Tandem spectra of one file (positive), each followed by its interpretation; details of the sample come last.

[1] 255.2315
219.2108	72	C16H27+ (loss of 2 H2O)
149.1325	62
135.1168	82	C10H15+
97.1012	70	C7H13+
95.0855	68	C7H11+
83.0857	100	C6H11+
81.0700	73	C6H9+
71.0858	92	C5H11+
69.0702	98	C5H9+
57.0703	100	C4H9+
Best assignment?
Composition C16H31O2+; not identified further. Likely class: Fatty Acyls. Confidence 1.00. Elutes at 4.2 min.

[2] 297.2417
279.2309	44	C18H31O2+ (loss of H2O)
279.1593	41
121.1011	52	C9H13+
109.1012	59	C8H13+
95.0855	99	C7H11+
87.0441	84	C4H7O2+
81.0700	100	C6H9+
69.0702	44	C5H9+
67.0546	56	C5H7+
57.0703	47	C4H9+
Annotation?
Likely formula C18H32O3 ([M+H]+, ion C18H33O3+). Confidence 0.83. Elutes at 4.2 min.

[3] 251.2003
251.2016	65	precursor
195.1151	65
141.0910	54	C8H13O2+
133.1008	43	C10H13+
109.1012	55	C8H13+
107.0854	48	C8H11+
95.0855	100	C7H11+
93.0698	47	C7H9+
81.0700	100	C6H9+
57.0703	48	C4H9+
Identity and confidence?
Composition C16H27O2+; not identified further. Confidence 1.00. Elutes at 4.2 min.

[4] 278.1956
159.1016	9	C8H15O3+
145.0859	19	C7H13O3+
109.1012	8	C8H13+
103.0390	100	C4H7O3+
95.0855	12	C7H11+
89.0234	37	C3H5O3+
81.0700	14	C6H9+
67.0545	9	C5H7+
61.0288	8	C2H5O2+
57.0703	13	C4H9+
Best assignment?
Likely formula C13H24O5 ([M+NH4]+, ion C13H28NO5+). Confidence 0.90. Elutes at 4.2 min.

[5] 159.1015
146.9617	30
128.9508	37
117.9595	44
103.0389	35	C4H7O3+ (loss of C4H8)
97.0648	23	C6H9O+ (loss of C2H6O2)
76.9282	22
71.0130	90	C3H3O2+ (loss of C5H12O)
61.0288	97	C2H5O2+ (loss of C6H10O)
57.0703	100	C4H9+
55.9348	32
Annotation?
Composition C8H15O3+; not identified further. Confidence 0.99. Elutes at 4.2 min.
Chance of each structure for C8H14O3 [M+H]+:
- Isobutyl acetoacetate, CC(=O)CC(=O)OCC(C)C, p=25%
- Butyl acetoacetate, CCCCOC(=O)CC(C)=O, p=7%
- 2-butoxyethenyl acetate, CCCCOC=COC(C)=O, p=5%
- other, p=63%

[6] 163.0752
163.0754	100	precursor
120.0525	3
119.0491	69	C8H7O+ (loss of C2H4O)
117.0546	2
105.0335	22	C7H5O+ (loss of C3H6O)
91.0542	2
87.0441	3
What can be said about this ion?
Composition C10H11O2+; not identified further. Confidence 1.00. Elutes at 4.3 min.

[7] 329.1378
163.0754	100	C10H11O2+
149.0598	76	C9H9O2+
133.0860	8
125.0961	15	C8H13O+
119.0491	38	C8H7O+
105.0335	12	C7H5O+
95.0855	10	C7H11+
89.0597	14
81.0700	9	C6H9+
73.0286	8	C3H5O2+
What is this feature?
Likely formula C19H20O5 ([M+H]+, ion C19H21O5+). Likely class: Benzene and substituted derivatives. Confidence 0.97. Elutes at 4.3 min.

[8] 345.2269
203.1278	100	C10H19O4+
163.0754	19	C10H11O2+
125.0961	90	C8H13O+
107.0856	23	C8H11+
99.0804	25	C6H11O+
97.1012	52	C7H13+
89.0597	24	C4H9O2+
83.0856	20	C6H11+
81.0700	23	C6H9+
71.0858	25	C5H11+
What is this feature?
Likely formula C18H32O6 ([M+H]+, ion C18H33O6+). Confidence 0.97. Elutes at 4.3 min.

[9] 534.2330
193.0860	19	C11H13O3+
150.0631	3
149.0598	100	C9H9O2+
113.0596	4	C6H9O2+
105.0335	11	C7H5O+
Best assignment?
Likely formula C27H32O10 ([M+NH4]+, ion C27H36NO10+). Likely class: Benzene and substituted derivatives. Confidence 0.97. Elutes at 4.3 min.
Chance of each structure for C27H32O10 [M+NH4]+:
- O=C(CCCC(=O)OCCOCCOC(=O)c1ccccc1)OCCOCCOC(=O)c1ccccc1 (in silico), p=20%
- other, p=80%

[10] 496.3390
496.3423	16	precursor
478.3284	6	C24H49NO6P+ (loss of H2O)
184.0733	100	C5H15NO4P+
124.9999	6	C2H6O4P+
107.0854	4
104.1070	87	C5H14NO+
95.0854	5	C7H11+
93.0697	5	C7H9+
86.0965	18	C5H12N+
60.0812	5	C3H10N+
Identity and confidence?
Level 3: LPC 16:0 | C24H50NO7P | [M+H]+. Elutes at 4.3 min.

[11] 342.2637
133.1011	71	C10H13+
121.1011	67	C9H13+
119.0855	82	C9H11+
107.0856	77	C8H11+
105.0699	68	C8H9+
95.0855	88	C7H11+
93.0699	100	C7H9+
81.0700	88	C6H9+
79.0544	61	C6H7+
67.0546	62	C5H7+
What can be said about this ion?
Likely formula C19H32O4 ([M+NH4]+, ion C19H36NO4+). Confidence 0.96. Elutes at 4.3 min.

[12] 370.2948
213.0522	26
156.9898	41
138.9795	13
133.0860	51
109.1013	18	C8H13+
107.0857	13	C8H11+
95.0856	17	C7H11+
89.0597	100
87.0440	17	C4H7O2+
81.0700	19	C6H9+
Identity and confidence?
Likely formula C21H36O4 ([M+NH4]+, ion C21H40NO4+). Confidence 0.95. Elutes at 4.4 min.

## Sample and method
Source given for the study: environmental samples
Mass spectrometer: Q Exactive
Preparation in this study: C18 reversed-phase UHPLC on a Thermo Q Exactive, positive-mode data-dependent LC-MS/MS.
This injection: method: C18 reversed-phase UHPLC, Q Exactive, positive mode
Project: EMP 500 Metabolomics
Repository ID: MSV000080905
